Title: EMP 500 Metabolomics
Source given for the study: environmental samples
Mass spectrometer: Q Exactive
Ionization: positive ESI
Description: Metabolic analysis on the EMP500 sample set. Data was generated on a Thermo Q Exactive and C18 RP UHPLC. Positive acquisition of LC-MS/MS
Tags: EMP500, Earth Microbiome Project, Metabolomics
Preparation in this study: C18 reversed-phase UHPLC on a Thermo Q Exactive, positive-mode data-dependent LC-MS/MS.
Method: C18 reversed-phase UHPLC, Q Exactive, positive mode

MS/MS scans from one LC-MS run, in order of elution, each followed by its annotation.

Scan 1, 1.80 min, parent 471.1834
95.0104 | 3% [C3H4NaO2+]
96.0182 | 1%
98.9753 | 1%
112.0131 | 2%
113.0210 | 4% [C3H6NaO3+]
185.0421 | 5% [C6H10NaO5+]
201.0372 | 2% [C6H10NaO6+]
203.0532 | 2% [C6H12NaO6+]
219.0632 | 3% [C10H12NaO4+]
234.0863 | 26% [C11H15NaO4+•]
235.0926 | 3%
259.0784 | 7% [C9H16NaO7+]
263.0949 | 2%
277.1042 | 3% [C13H18NaO5+]
281.1053 | 1%
305.1050 | 2%
309.1301 | 1% [C14H22NaO6+]
323.1165 | 3%
425.1474 | 2%
440.1651 | 2%
441.1729 | 5% [C19H30NaO10+ (loss of CH2O)]
471.1837 | 100% [C20H32NaO11+ precursor]
ID: C20H32NaO11+; most likely C20H32O11 as [M+Na]+. No structure assigned. Class: Benzene and substituted derivatives. Estimated probability 0.98.
Possible structures for C20H32O11 [M+Na]+ (probability): COc1cc(CCCO)cc(OC)c1OC(CO)COC1OC(CO)C(O)C(O)C1O (in silico) (0.19) | COc1cc(OC(CO)COC2OC(CO)C(O)C(O)C2O)c(OC)cc1CCCO (0.13) | other (0.68)

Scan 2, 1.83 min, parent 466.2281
84.0808 | 2%
85.0285 | 4%
107.0491 | 9% [C7H7O+]
124.1121 | 3%
135.0805 | 9% [C9H11O+]
137.0593 | 3%
163.0754 | 43% [C10H11O2+]
164.0794 | 3%
167.0703 | 72% [C9H11O3+]
168.0733 | 2%
181.0858 | 2%
193.0854 | 4%
195.1015 | 42% [C11H15O3+]
211.0966 | 10% [C11H15O4+]
213.1122 | 100% [C11H17O4+]
214.1157 | 4%
279.1199 | 2%
281.1355 | 2%
287.1487 | 44% [C14H23O6+]
288.1511 | 3%
447.3466 | 3%
449.1796 | 5%
ID: C20H36NO11+; most likely C20H32O11 as [M+NH4]+. No structure assigned. Estimated probability 1.00.
Possible structures for C20H32O11 [M+NH4]+ (probability): COc1cc(CCCO)cc(OC)c1OC(CO)COC1OC(CO)C(O)C(O)C1O (in silico) (0.14) | COc1cc(OC(CO)COC2OC(CO)C(O)C(O)C2O)c(OC)cc1CCCO (0.06) | other (0.80)

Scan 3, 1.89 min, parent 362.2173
55.0547 | 4% [C4H7+]
100.0757 | 18% [C5H10NO+]
101.0597 | 14% [C5H9O2+]
112.0757 | 11% [C6H10NO+]
118.0860 | 4% [C5H12NO2+]
121.1010 | 3% [C9H13+]
140.0705 | 14% [C7H10NO2+]
149.0962 | 5% [C10H13O+]
152.0706 | 8% [C8H10NO2+]
163.1119 | 4% [C11H15O+]
181.0494 | 3% [C9H9O4+]
182.1538 | 3% [C11H20NO+]
184.1332 | 8% [C10H18NO2+]
188.0916 | 5% [C8H14NO4+]
266.1747 | 12% [C15H24NO3+ (loss of C2H8O4)]
284.1852 | 11% [C15H26NO4+ (loss of C2H6O3)]
302.1954 | 39% [C15H28NO5+ (loss of C2H4O2)]
303.1991 | 3%
308.1848 | 14% [C17H26NO4+ (loss of 3 H2O)]
326.1957 | 12% [C17H28NO5+ (loss of 2 H2O)]
344.2071 | 10% [C17H30NO6+ (loss of H2O)]
362.2174 | 100% [C17H32NO7+ precursor]
ID: C17H32NO7+; most likely C17H31NO7 as [M+H]+. No structure assigned. Estimated probability 0.97.

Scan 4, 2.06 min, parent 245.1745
81.0699 | 9% [C6H9+]
83.0856 | 14% [C6H11+]
93.0698 | 11% [C7H9+]
95.0855 | 12% [C7H11+]
107.0855 | 36% [C8H11+]
109.1011 | 13% [C8H13+]
121.1011 | 18% [C9H13+]
123.0439 | 8%
125.0596 | 11% [C7H9O2+]
135.1167 | 9% [C10H15+]
139.0753 | 11%
141.0545 | 19%
153.0910 | 15%
155.0702 | 11%
163.1481 | 100% [C12H19+ (loss of CH6O4)]
171.0651 | 10%
185.0807 | 7%
191.1429 | 18% [C13H19O+ (loss of 3 H2O)]
209.1536 | 70% [C13H21O2+ (loss of 2 H2O)]
213.0756 | 12%
227.0914 | 10%
227.1641 | 18% [C13H23O3+ (loss of H2O)]
ID: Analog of 3-hydroxylauric acid (CCCCCCCCCC(O)CC(=O)O); mass difference +27.9949, +CO. That gives C13H24O4 ([M+H]+). The formula is firmer than the structure.

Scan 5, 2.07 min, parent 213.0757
79.0544 | 4% [C6H7+]
81.0336 | 3%
81.0700 | 4% [C6H9+]
93.0700 | 3%
95.0491 | 42% [C6H7O+]
97.0647 | 4%
107.0491 | 6% [C7H7O+]
107.0855 | 5% [C8H11+]
109.0284 | 12% [C6H5O2+]
109.0648 | 4%
123.0440 | 67% [C7H7O2+ (loss of C3H6O3)]
125.0598 | 4% [C7H9O2+ (loss of C3H4O3)]
127.0389 | 15% [C6H7O3+ (loss of C4H6O2)]
141.0546 | 100% [C7H9O3+ (loss of C3H4O2)]
142.0578 | 3%
149.0963 | 4%
153.0547 | 13% [C8H9O3+ (loss of C2H4O2)]
167.0704 | 6% [C9H11O3+ (loss of CH2O2)]
171.0652 | 47% [C8H11O4+ (loss of C2H2O)]
195.0652 | 3%
195.1019 | 4%
213.0759 | 11% [C10H13O5+ precursor]
ID: The ion is C10H13O5+. Estimated probability 0.99.

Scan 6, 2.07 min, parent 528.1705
70.0654 | 1%
81.0336 | 4% [C5H5O+]
84.0810 | 2%
85.0285 | 1%
97.0284 | 4%
109.0285 | 3%
111.0441 | 1%
123.0437 | 3%
125.0596 | 5% [C7H9O2+]
127.0388 | 3%
137.0598 | 5% [C8H9O2+]
151.0391 | 100% [C8H7O3+]
152.0420 | 3%
155.0703 | 1%
163.0757 | 3%
167.0705 | 4%
169.0496 | 17% [C8H9O4+]
181.0495 | 49% [C9H9O4+]
199.0598 | 4% [C9H11O5+]
295.0810 | 10% [C14H15O7+]
313.0899 | 8%
325.0910 | 3%
ID: C23H30NO13+; most likely C23H26O13 as [M+NH4]+. No structure assigned. Class: Tannins. Estimated probability 0.99.

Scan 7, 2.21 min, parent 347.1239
125.0598 | 4%
133.0646 | 4%
137.0597 | 15% [C8H9O2+]
138.0631 | 9%
163.0753 | 5% [C10H11O2+]
164.0787 | 5%
175.0754 | 3%
209.1173 | 5%
255.0762 | 7% [C14H11N2O3+ (loss of C3H8O3)]
265.0846 | 4%
269.0921 | 7% [C15H13N2O3+ (loss of C2H6O3)]
273.0864 | 5% [C14H13N2O4+ (loss of C3H6O2)]
283.1070 | 16% [C16H15N2O3+ (loss of CH2O2 + H2O)]
287.1015 | 4% [C15H15N2O4+ (loss of C2H4O2)]
293.0914 | 6% [C17H13N2O3+ (loss of 3 H2O)]
293.1743 | 3%
301.1180 | 5% [C16H17N2O4+ (loss of CH2O2)]
311.1019 | 48% [C17H15N2O4+ (loss of 2 H2O)]
312.1058 | 5%
329.1127 | 100% [C17H17N2O5+ (loss of H2O)]
330.1157 | 8%
347.1233 | 80% [C17H19N2O6+ precursor]
ID: C17H19N2O6+; most likely C17H18N2O6 as [M+H]+. No structure assigned. Estimated probability 0.86.
Possible structures for C17H18N2O6 [M+H]+ (probability): O=Cc1cc(CCC(=O)O)c(Cc2[nH]c(C=O)cc2CCC(=O)O)[nH]1 (0.20) | other (0.80)

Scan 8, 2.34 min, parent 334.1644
85.0649 | 6% [C5H9O+]
95.0855 | 6% [C7H11+]
99.0440 | 8% [C5H7O2+]
107.0490 | 28% [C7H7O+]
109.0647 | 7% [C7H9O+]
119.0854 | 7% [C9H11+]
123.0804 | 8% [C8H11O+]
125.0959 | 6% [C8H13O+]
133.0647 | 50% [C9H9O+]
133.1009 | 6% [C10H13+]
137.0596 | 14% [C8H9O2+]
145.0647 | 10% [C10H9O+]
161.0596 | 6% [C10H9O2+]
167.0703 | 13% [C9H11O3+]
187.0752 | 22% [C12H11O2+]
205.0857 | 13% [C12H13O3+]
209.1535 | 10% [C13H21O2+]
263.1059 | 15% [C18H15O2+ (loss of H9NO3)]
271.0955 | 6% [C16H15O4+ (loss of C2H9NO)]
281.1163 | 100% [C18H17O3+ (loss of 2 H2O + NH3)]
282.1197 | 8%
334.1627 | 12% [C18H24NO5+ precursor]
ID: C18H24NO5+; most likely C18H20O5 as [M+NH4]+. No structure assigned. Estimated probability 0.92.

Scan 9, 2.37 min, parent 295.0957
93.0699 | 2%
95.0855 | 2%
99.0440 | 3%
99.0804 | 1%
107.0491 | 2%
107.0856 | 2%
109.0648 | 2%
119.0855 | 2%
123.0804 | 2%
125.0960 | 3%
135.0803 | 3%
137.0960 | 2%
153.0909 | 2%
159.1167 | 3%
219.0807 | 1%
221.0962 | 14% [C16H13O+ (loss of C2H2O3)]
225.0912 | 3%
231.0803 | 15% [C17H11O+ (loss of CH2O2 + H2O)]
249.0908 | 100% [C17H13O2+ (loss of CH2O2)]
250.0941 | 9%
277.0849 | 2%
295.0956 | 5% [C18H15O4+ precursor]
ID: The ion is C18H15O4+. Estimated probability 1.00.

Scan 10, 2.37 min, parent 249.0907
93.0698 | 2%
99.0439 | 2% [C5H7O2+]
107.0856 | 2%
109.0646 | 1%
119.0856 | 2%
123.0806 | 1%
145.1013 | 2%
149.0963 | 2%
163.1120 | 2%
189.1274 | 3%
191.1062 | 2%
193.1012 | 1% [C15H13+ (loss of C2O2)]
203.0854 | 4% [C16H11+ (loss of CH2O2)]
207.0811 | 2% [C15H11O+ (loss of C2H2O)]
219.0806 | 2% [C16H11O+ (loss of CH2O)]
221.0962 | 28% [C16H13O+ (loss of CO)]
222.0995 | 2%
231.0804 | 28% [C17H11O+ (loss of H2O)]
231.1375 | 3%
232.0843 | 2%
235.0753 | 2% [C16H11O2+ (loss of CH2)]
249.0908 | 100% [C17H13O2+ precursor]
ID: The ion is C17H13O2+. Estimated probability 1.00.

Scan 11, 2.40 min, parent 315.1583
95.0855 | 1%
99.0440 | 2%
105.0698 | 3% [C8H9+]
107.0491 | 100% [C7H7O+]
108.0524 | 3%
121.0647 | 3% [C8H9O+]
133.0647 | 65% [C9H9O+]
134.0681 | 3%
149.0598 | 4%
177.0910 | 4%
191.1066 | 4%
222.0996 | 3%
226.0942 | 2%
249.0904 | 1%
250.0941 | 7%
251.0964 | 2%
267.1014 | 1%
268.1045 | 9%
269.1073 | 3%
278.0885 | 1%
296.0992 | 13%
297.1018 | 5%
ID: Formula C19H22O4, ion [M+H]+. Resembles Platyphyllonol (O=C(CCc1ccc(O)cc1)CC(O)CCc1ccc(O)cc1) but not peak for peak; possibly an isomer. Class: Diarylheptanoids.

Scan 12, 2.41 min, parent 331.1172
95.0855 | 2%
99.0440 | 3%
107.0491 | 6% [C7H7O+]
125.0959 | 2%
127.0753 | 4%
130.0862 | 2%
137.0597 | 2%
173.0595 | 2%
207.0806 | 4%
221.0961 | 18% [C16H13O+]
225.0910 | 11% [C15H13O2+]
249.0908 | 33% [C17H13O2+ (loss of CH6O4)]
249.1454 | 2%
253.0856 | 3%
267.1012 | 62% [C17H15O3+ (loss of CH2O2 + H2O)]
267.1585 | 3%
268.1045 | 5%
277.0853 | 9% [C18H13O3+ (loss of 3 H2O)]
285.1114 | 2%
295.0958 | 100% [C18H15O4+ (loss of 2 H2O)]
296.0993 | 9%
331.1164 | 5% [C18H19O6+ precursor]
ID: C18H19O6+; most likely C18H18O6 as [M+H]+. No structure assigned. Estimated probability 0.90.
Possible structures for C18H18O6 [M+H]+ (probability): O=C(O)CCc1ccc(O)c(-c2cc(CCC(=O)O)ccc2O)c1 (0.26) | O=C(O)CCc1ccc(Oc2cc(CCC(=O)O)ccc2O)cc1 (0.08) | other (0.66)

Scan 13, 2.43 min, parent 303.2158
71.0494 | 24% [C4H7O+]
81.0700 | 14% [C6H9+]
85.0648 | 15% [C5H9O+]
93.0699 | 16% [C7H9+]
95.0855 | 15% [C7H11+]
97.0648 | 41% [C6H9O+]
107.0855 | 20% [C8H11+]
109.1012 | 15% [C8H13+]
111.0804 | 19% [C7H11O+]
127.1117 | 39% [C8H15O+]
137.0596 | 28% [C8H9O2+]
145.1012 | 16% [C11H13+]
151.1117 | 26% [C10H15O+]
155.1066 | 28% [C9H15O2+]
163.1117 | 73% [C11H15O+]
165.1274 | 23% [C11H17O+]
181.0495 | 22%
181.1223 | 90%
231.1741 | 16% [C16H23O+ (loss of H8O4)]
249.1847 | 100% [C16H25O2+ (loss of 3 H2O)]
267.1950 | 82% [C16H27O3+ (loss of 2 H2O)]
285.2050 | 15% [C16H29O4+ (loss of H2O)]
ID: C16H31O5+; most likely C16H30O5 as [M+H]+. No structure assigned. Estimated probability 0.95.

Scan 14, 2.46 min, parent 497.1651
69.0338 | 1%
81.0336 | 3%
85.0285 | 2%
97.0284 | 2%
109.0285 | 2%
111.0440 | 2%
125.0596 | 5% [C7H9O2+]
127.0388 | 1%
151.0390 | 100% [C8H7O3+]
152.0422 | 4%
153.0546 | 7% [C8H9O3+]
154.0627 | 1%
169.0495 | 15% [C8H9O4+]
185.0808 | 16% [C9H13O4+]
253.0705 | 1%
267.0531 | 1%
275.0911 | 3%
295.0805 | 7% [C14H15O7+]
313.0908 | 2%
ID: The ion is C23H29O12+. Class: Tannins. Estimated probability 1.00.

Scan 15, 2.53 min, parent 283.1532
79.0544 | 13% [C6H7+]
81.0700 | 15% [C6H9+]
89.0597 | 87% [C4H9O2+]
93.0699 | 24% [C7H9+]
95.0491 | 14% [C6H7O+]
95.0855 | 34% [C7H11+]
99.0440 | 38% [C5H7O2+]
101.0597 | 16% [C5H9O2+]
107.0855 | 25% [C8H11+]
119.0855 | 16% [C9H11+]
121.1012 | 20% [C9H13+]
133.0859 | 41% [C6H13O3+]
135.1168 | 60% [C10H15+]
145.1012 | 35% [C11H13+]
163.1117 | 92% [C11H15O+]
181.1223 | 18% [C11H17O2+]
205.1223 | 22% [C13H17O2+ (loss of C2H6O3)]
223.1329 | 35% [C13H19O3+ (loss of C2H4O2)]
227.1278 | 100% [C12H19O4+ (loss of C3H4O)]
247.1324 | 26% [C15H19O3+ (loss of 2 H2O)]
265.1432 | 44% [C15H21O4+ (loss of H2O)]
283.1517 | 42% [C15H23O5+ precursor]
ID: The ion is C15H23O5+. Estimated probability 1.00.

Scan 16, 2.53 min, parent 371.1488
73.0287 | 8% [C3H5O2+]
81.0701 | 7% [C6H9+]
89.0597 | 72%
95.0490 | 7% [C6H7O+]
99.0441 | 8% [C5H7O2+]
107.0490 | 15% [C7H7O+]
107.0856 | 8% [C8H11+]
119.0855 | 7% [C9H11+]
125.0961 | 10% [C8H13O+]
133.0859 | 39%
161.0598 | 15% [C10H9O2+]
167.0703 | 100% [C9H11O3+]
175.0753 | 25% [C11H11O2+]
177.1123 | 8%
187.0754 | 35% [C12H11O2+]
191.0699 | 10% [C11H11O3+]
199.0759 | 10% [C13H11O2+]
219.0645 | 7% [C12H11O4+]
229.0753 | 9%
281.1163 | 14% [C18H17O3+ (loss of C3H6O3)]
309.1114 | 13% [C19H17O4+ (loss of C2H6O2)]
341.1387 | 10% [C20H21O5+ (loss of CH2O)]
ID: C21H23O6+; most likely C21H22O6 as [M+H]+. No structure assigned. Estimated probability 0.90.

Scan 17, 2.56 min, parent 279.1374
81.0700 | 5% [C6H9+]
107.0491 | 12% [C7H7O+]
107.0854 | 4% [C8H11+]
109.0648 | 4% [C7H9O+]
116.0621 | 5%
117.0699 | 9% [C9H9+]
123.0439 | 5% [C7H7O2+]
129.0698 | 4% [C10H9+]
131.0491 | 7% [C9H7O+]
132.0572 | 4%
135.0804 | 10% [C9H11O+]
145.0649 | 5% [C10H9O+]
199.0754 | 8% [C13H11O2+ (loss of C6H8)]
211.0753 | 66% [C14H11O2+ (loss of C5H8)]
212.0788 | 4%
223.0754 | 7% [C15H11O2+ (loss of C4H8)]
225.0910 | 58% [C15H13O2+ (loss of C4H6)]
226.0945 | 4%
237.0910 | 60% [C16H13O2+ (loss of C3H6)]
238.0956 | 6%
251.1064 | 5% [C17H15O2+ (loss of C2H4)]
279.1373 | 100% [C19H19O2+ precursor]
ID: The ion is C19H19O2+. Estimated probability 0.96.

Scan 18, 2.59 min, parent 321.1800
55.0547 | 11% [C4H7+]
81.0700 | 6% [C6H9+]
83.0856 | 19% [C6H11+]
95.0491 | 6% [C6H7O+]
95.0855 | 9% [C7H11+]
99.0439 | 6% [C5H7O2+]
107.0855 | 8% [C8H11+]
108.0807 | 51% [C7H10N+]
123.0805 | 7% [C8H11O+]
125.0959 | 7% [C8H13O+]
126.0913 | 43% [C7H12NO+]
135.0803 | 5% [C9H11O+]
136.0757 | 18% [C8H10NO+]
150.0914 | 76% [C9H12NO+]
168.1020 | 100% [C9H14NO2+]
178.0862 | 56% [C10H12NO2+]
196.0968 | 23% [C10H14NO3+]
233.1660 | 7% [C14H21N2O+ (loss of C3H4O3)]
275.1752 | 36% [C16H23N2O2+ (loss of CH2O2)]
285.1591 | 5% [C17H21N2O2+ (loss of 2 H2O)]
293.1856 | 8% [C16H25N2O3+ (loss of CO)]
303.1695 | 30% [C17H23N2O3+ (loss of H2O)]
ID: C17H25N2O4+; most likely C17H24N2O4 as [M+H]+. No structure assigned. Estimated probability 0.90.

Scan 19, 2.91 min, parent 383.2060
71.0494 | 35% [C4H7O+]
81.0699 | 11% [C6H9+]
83.0493 | 13% [C5H7O+]
93.0699 | 10% [C7H9+]
95.0491 | 9% [C6H7O+]
95.0855 | 10% [C7H11+]
97.0647 | 8% [C6H9O+]
99.0440 | 100% [C5H7O2+]
107.0855 | 10% [C8H11+]
109.0647 | 10% [C7H9O+]
111.0805 | 8% [C7H11O+]
119.0856 | 8% [C9H11+]
123.0804 | 10% [C8H11O+]
125.0594 | 8% [C7H9O2+]
125.0959 | 8% [C8H13O+]
135.0803 | 8% [C9H11O+]
149.0963 | 7% [C10H13O+]
165.0910 | 13% [C10H13O2+]
183.1013 | 12% [C10H15O3+]
209.1169 | 11% [C12H17O3+]
267.1583 | 11% [C15H23O4+]
383.2028 | 14% [C20H31O7+ precursor]
ID: The ion is C20H31O7+. This ion alone may not settle the call. Estimated probability 0.93.

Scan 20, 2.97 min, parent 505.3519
93.0699 | 7% [C7H9+]
95.0854 | 12% [C7H11+]
107.0855 | 10% [C8H11+]
109.1011 | 7% [C8H13+]
119.0854 | 10% [C9H11+]
121.1011 | 7% [C9H13+]
125.0959 | 7% [C8H13O+]
133.1010 | 9% [C10H13+]
135.1168 | 8% [C10H15+]
145.1011 | 8% [C11H13+]
159.1168 | 10% [C12H15+]
171.1166 | 8% [C13H15+]
173.1324 | 8% [C13H17+]
189.1637 | 21% [C14H21+]
201.1273 | 17% [C14H17O+]
207.1743 | 40% [C14H23O+]
215.1431 | 6% [C15H19O+]
219.1378 | 11% [C14H19O2+]
423.3256 | 24% [C29H43O2+ (loss of CH6O4)]
441.3360 | 100% [C29H45O3+ (loss of CH2O2 + H2O)]
442.3396 | 14%
487.3430 | 7% [C30H47O5+ (loss of H2O)]
ID: C30H49O6+; most likely C30H48O6 as [M+H]+. No structure assigned. Estimated probability 0.97.
